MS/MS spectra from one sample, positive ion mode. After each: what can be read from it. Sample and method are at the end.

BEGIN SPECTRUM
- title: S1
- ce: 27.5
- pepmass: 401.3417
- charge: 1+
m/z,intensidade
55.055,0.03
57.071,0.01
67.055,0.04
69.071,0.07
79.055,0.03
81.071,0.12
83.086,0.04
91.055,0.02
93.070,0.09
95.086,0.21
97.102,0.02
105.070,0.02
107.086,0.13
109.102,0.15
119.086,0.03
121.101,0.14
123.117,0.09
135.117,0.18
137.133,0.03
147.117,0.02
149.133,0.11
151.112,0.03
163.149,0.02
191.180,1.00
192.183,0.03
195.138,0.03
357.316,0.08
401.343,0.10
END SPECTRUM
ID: The ion is C27H45O2+.
Annotated peaks: 401.343 C27H45O2+ (precursor); 357.316 C25H41O+ loss of C2H4O; 191.180 C14H23+; 149.133 C11H17+; 135.117 C10H15+; 123.117 C9H15+; 121.101 C9H13+; 109.102 C8H13+; 107.086 C8H11+; 95.086 C7H11+; 93.070 C7H9+; 83.086 C6H11+; 81.071 C6H9+; 69.071 C5H9+; 67.055 C5H7+

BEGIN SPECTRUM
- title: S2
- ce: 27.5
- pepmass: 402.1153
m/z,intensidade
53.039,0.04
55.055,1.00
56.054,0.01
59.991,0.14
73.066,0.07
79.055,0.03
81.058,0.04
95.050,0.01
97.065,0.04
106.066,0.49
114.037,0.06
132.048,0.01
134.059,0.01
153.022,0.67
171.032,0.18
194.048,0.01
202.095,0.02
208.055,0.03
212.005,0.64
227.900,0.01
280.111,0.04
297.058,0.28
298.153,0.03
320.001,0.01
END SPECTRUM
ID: Unassigned.

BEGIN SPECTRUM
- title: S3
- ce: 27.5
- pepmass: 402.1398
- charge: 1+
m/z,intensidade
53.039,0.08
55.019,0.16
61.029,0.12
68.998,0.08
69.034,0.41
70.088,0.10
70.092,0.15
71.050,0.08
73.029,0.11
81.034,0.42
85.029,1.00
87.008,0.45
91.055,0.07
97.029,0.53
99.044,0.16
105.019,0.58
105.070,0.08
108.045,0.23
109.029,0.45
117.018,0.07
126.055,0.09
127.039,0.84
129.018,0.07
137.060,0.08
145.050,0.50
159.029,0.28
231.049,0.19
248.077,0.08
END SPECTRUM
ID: The ion is C17H24NO10+. Likely class: Organooxygen compounds.
Annotated peaks: 248.077 C9H14NO7+; 159.029 C6H7O5+; 145.050 C6H9O4+; 137.060 C8H9O2+; 129.018 C5H5O4+; 127.039 C6H7O3+; 117.018 C4H5O4+; 109.029 C6H5O2+; 105.070 C8H9+; 105.019 C3H5O4+; 99.044 C5H7O2+; 97.029 C5H5O2+; 91.055 C7H7+; 87.008 C3H3O3+; 85.029 C4H5O2+; 81.034 C5H5O+; 73.029 C3H5O2+; 71.050 C4H7O+; 69.034 C4H5O+; 68.998 C3HO2+; 61.029 C2H5O2+; 55.019 C3H3O+; 53.039 C4H5+

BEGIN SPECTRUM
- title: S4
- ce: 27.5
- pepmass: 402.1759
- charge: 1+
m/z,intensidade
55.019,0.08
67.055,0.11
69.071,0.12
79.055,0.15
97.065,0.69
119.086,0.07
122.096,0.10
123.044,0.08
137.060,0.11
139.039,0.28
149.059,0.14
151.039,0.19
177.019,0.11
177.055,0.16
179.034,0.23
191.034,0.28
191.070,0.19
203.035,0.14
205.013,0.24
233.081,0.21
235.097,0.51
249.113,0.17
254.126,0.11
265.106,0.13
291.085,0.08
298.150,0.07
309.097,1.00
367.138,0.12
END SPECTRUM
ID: Likely formula C18H24O9 ([M+NH4]+, ion C18H28NO9+).
Annotated peaks: 309.097 C15H17O7+ loss of C3H11NO2; 298.150 C11H24NO8+; 249.113 C14H17O4+; 235.097 C13H15O4+; 203.035 C11H7O4+; 191.070 C11H11O3+; 191.034 C10H7O4+; 179.034 C9H7O4+; 177.055 C10H9O3+; 177.019 C9H5O4+; 151.039 C8H7O3+; 149.059 C9H9O2+; 139.039 C7H7O3+; 137.060 C8H9O2+; 123.044 C7H7O2+; 119.086 C9H11+; 97.065 C6H9O+; 79.055 C6H7+; 69.071 C5H9+; 67.055 C5H7+; 55.019 C3H3O+

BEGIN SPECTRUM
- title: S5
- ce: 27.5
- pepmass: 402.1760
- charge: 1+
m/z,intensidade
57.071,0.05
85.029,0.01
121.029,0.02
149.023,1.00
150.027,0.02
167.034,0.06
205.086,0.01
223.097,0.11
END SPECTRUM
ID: Likely formula C18H24O9 ([M+NH4]+, ion C18H28NO9+).
Annotated peaks: 223.097 C12H15O4+; 167.034 C8H7O4+; 149.023 C8H5O3+; 57.071 C4H9+
Structure candidates for C18H24O9 [M+NH4]+, most likely first: CCCCOC(=O)c1ccccc1C(=O)OC1OC(CO)C(O)C(O)C1O (in silico) (20%); CCCCC1(O)OC(=O)c2cccc(OC3OC(CO)C(O)C(O)C3O)c21 (5%); something else (75%)

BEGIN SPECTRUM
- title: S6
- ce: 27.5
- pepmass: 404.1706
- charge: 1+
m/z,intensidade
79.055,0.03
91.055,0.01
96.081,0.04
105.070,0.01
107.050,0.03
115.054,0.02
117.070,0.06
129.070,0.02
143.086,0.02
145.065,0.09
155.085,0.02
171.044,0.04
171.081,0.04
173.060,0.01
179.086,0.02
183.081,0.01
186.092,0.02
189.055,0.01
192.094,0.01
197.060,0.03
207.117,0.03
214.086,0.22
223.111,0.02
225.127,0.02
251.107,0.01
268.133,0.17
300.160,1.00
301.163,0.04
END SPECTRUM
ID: The ion is C21H26NO7+.
Annotated peaks: 300.160 C18H22NO3+; 268.133 C17H18NO2+; 214.086 C13H12NO2+; 171.081 C12H11O+; 171.044 C11H7O2+; 145.065 C10H9O+; 117.070 C9H9+; 96.081 C6H10N+

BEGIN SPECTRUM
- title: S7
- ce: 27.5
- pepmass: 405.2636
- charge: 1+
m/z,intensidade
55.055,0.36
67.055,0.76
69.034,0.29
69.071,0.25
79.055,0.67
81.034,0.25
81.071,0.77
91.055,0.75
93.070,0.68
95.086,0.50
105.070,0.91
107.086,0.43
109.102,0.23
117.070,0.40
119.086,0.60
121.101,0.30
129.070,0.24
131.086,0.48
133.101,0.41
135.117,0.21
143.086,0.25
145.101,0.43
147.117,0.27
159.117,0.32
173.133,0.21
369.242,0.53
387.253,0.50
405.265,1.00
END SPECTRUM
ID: The ion is C24H37O5+.
Annotated peaks: 405.265 C24H37O5+ (precursor); 387.253 C24H35O4+ loss of H2O; 369.242 C24H33O3+ loss of 2 H2O; 173.133 C13H17+; 159.117 C12H15+; 147.117 C11H15+; 145.101 C11H13+; 143.086 C11H11+; 135.117 C10H15+; 133.101 C10H13+; 131.086 C10H11+; 129.070 C10H9+; 121.101 C9H13+; 119.086 C9H11+; 117.070 C9H9+; 109.102 C8H13+; 107.086 C8H11+; 105.070 C8H9+; 95.086 C7H11+; 93.070 C7H9+; 91.055 C7H7+; 81.071 C6H9+; 81.034 C5H5O+; 79.055 C6H7+; 69.071 C5H9+; 69.034 C4H5O+; 67.055 C5H7+; 55.055 C4H7+

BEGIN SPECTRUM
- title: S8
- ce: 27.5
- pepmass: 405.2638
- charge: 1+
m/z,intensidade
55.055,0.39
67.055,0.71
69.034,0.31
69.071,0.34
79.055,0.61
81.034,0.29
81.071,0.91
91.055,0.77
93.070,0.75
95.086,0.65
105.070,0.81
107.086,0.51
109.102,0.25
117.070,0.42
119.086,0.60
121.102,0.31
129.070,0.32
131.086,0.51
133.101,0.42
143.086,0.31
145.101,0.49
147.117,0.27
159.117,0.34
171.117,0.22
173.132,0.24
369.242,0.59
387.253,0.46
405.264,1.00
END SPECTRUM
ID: The ion is C24H37O5+.
Annotated peaks: 405.264 C24H37O5+ (precursor); 387.253 C24H35O4+ loss of H2O; 369.242 C24H33O3+ loss of 2 H2O; 173.132 C13H17+; 171.117 C13H15+; 159.117 C12H15+; 147.117 C11H15+; 145.101 C11H13+; 143.086 C11H11+; 133.101 C10H13+; 131.086 C10H11+; 129.070 C10H9+; 121.102 C9H13+; 119.086 C9H11+; 117.070 C9H9+; 109.102 C8H13+; 107.086 C8H11+; 105.070 C8H9+; 95.086 C7H11+; 93.070 C7H9+; 91.055 C7H7+; 81.071 C6H9+; 81.034 C5H5O+; 79.055 C6H7+; 69.071 C5H9+; 69.034 C4H5O+; 67.055 C5H7+; 55.055 C4H7+

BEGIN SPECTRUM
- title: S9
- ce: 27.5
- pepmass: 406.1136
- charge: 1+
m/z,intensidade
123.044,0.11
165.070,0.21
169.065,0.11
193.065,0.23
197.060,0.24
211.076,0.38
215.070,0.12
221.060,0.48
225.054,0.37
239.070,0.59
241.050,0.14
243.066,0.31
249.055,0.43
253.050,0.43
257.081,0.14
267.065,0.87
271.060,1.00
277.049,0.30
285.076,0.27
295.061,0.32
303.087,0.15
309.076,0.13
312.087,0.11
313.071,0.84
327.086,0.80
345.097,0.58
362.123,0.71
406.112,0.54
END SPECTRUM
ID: Ion formula probably C19H20NO9+.
Annotated peaks: 406.112 C19H20NO9+ (precursor); 362.123 C18H20NO7+ loss of CO2; 327.086 C18H15O6+ loss of CH5NO3; 313.071 C17H13O6+ loss of C2H7NO3; 312.087 C17H14NO5+ loss of C2H6O4; 309.076 C18H13O5+ loss of CH7NO4; 303.087 C16H15O6+; 295.061 C17H11O5+; 285.076 C16H13O5+; 277.049 C17H9O4+; 271.060 C15H11O5+; 267.065 C16H11O4+; 257.081 C15H13O4+; 253.050 C15H9O4+; 249.055 C16H9O3+; 243.066 C14H11O4+; 241.050 C14H9O4+; 239.070 C15H11O3+; 225.054 C14H9O3+; 221.060 C15H9O2+; 215.070 C13H11O3+; 211.076 C14H11O2+; 197.060 C13H9O2+; 193.065 C14H9O+; 169.065 C12H9O+; 165.070 C13H9+; 123.044 C7H7O2+

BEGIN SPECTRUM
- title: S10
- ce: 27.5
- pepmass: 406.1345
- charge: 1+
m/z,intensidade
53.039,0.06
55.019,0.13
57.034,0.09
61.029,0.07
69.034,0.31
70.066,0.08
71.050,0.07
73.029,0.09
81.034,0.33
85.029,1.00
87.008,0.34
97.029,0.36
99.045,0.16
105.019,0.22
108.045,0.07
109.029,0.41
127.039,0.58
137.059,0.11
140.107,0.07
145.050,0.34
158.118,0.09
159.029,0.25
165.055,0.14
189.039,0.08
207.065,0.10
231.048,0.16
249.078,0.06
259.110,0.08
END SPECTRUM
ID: Likely formula C16H20O11 ([M+NH4]+, ion C16H24NO11+).
Annotated peaks: 207.065 C11H11O4+; 189.039 C7H9O6+; 165.055 C9H9O3+; 159.029 C6H7O5+; 158.118 C8H16NO2+; 145.050 C6H9O4+; 137.059 C8H9O2+; 127.039 C6H7O3+; 109.029 C6H5O2+; 105.019 C3H5O4+; 99.045 C5H7O2+; 97.029 C5H5O2+; 87.008 C3H3O3+; 85.029 C4H5O2+; 81.034 C5H5O+; 73.029 C3H5O2+; 71.050 C4H7O+; 69.034 C4H5O+; 61.029 C2H5O2+; 57.034 C3H5O+; 55.019 C3H3O+; 53.039 C4H5+
Structure candidates for C16H20O11 [M+NH4]+, most likely first: COc1cc(OC2OC(COC(=O)CC(=O)O)C(O)C(O)C2O)ccc1O (in silico) (13%); something else (87%)

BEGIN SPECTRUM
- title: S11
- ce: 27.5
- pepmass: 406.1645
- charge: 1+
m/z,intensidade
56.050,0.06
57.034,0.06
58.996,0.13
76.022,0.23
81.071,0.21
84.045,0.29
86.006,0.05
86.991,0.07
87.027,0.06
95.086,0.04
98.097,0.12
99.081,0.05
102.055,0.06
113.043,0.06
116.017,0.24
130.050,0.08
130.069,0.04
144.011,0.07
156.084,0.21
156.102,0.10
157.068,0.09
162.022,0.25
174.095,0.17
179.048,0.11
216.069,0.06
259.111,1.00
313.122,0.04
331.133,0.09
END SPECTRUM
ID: Likely formula C16H27N3O7S ([M+H]+, ion C16H28N3O7S+). Likely class: Carboxylic acids and derivatives.
Annotated peaks: 331.133 C14H23N2O5S+ loss of C2H5NO2; 313.122 C14H21N2O4S+ loss of C2H7NO3; 259.111 C11H19N2O3S+; 216.069 C9H14NO3S+; 179.048 C5H11N2O3S+; 174.095 C8H16NOS+; 162.022 C5H8NO3S+; 157.068 C8H13OS+; 156.102 C8H14NO2+; 156.084 C8H14NS+; 144.011 C5H6NO2S+; 130.069 C6H12NS+; 130.050 C5H8NO3+; 116.017 C4H6NOS+; 113.043 C6H9S+; 102.055 C4H8NO2+; 99.081 C6H11O+; 98.097 C6H12N+; 87.027 C4H7S+; 86.991 C3H3OS+; 86.006 C3H4NS+; 84.045 C4H6NO+; 81.071 C6H9+; 76.022 C2H6NS+; 58.996 C2H3S+; 57.034 C3H5O+; 56.050 C3H6N+
Structure candidates for C16H27N3O7S [M+H]+, most likely first: CCCC(CC=O)SCC(NC(=O)CCC(N)C(=O)O)C(=O)NCC(=O)O (30%); something else (70%)

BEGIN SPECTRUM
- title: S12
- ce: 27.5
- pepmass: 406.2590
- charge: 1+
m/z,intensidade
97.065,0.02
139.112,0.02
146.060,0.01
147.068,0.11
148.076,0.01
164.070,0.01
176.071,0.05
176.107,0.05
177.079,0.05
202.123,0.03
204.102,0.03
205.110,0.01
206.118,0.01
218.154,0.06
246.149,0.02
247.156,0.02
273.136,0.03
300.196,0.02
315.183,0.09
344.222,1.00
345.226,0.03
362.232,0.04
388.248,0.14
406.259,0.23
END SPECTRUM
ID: Likely formula C23H35NO5 ([M+H]+, ion C23H36NO5+).
Annotated peaks: 406.259 C23H36NO5+ (precursor); 388.248 C23H34NO4+ loss of H2O; 344.222 C21H30NO3+ loss of C2H6O2; 218.154 C14H20NO+; 176.107 C11H14NO+; 176.071 C10H10NO2+; 147.068 C9H9NO+•

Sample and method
Species named by the depositors: Adiantum capillus-veneris
Mass spectrometer: Q Exactive
Data set: Reference metabolome of Adiantum capillus-veneris, several tissues, redundant spectra removed
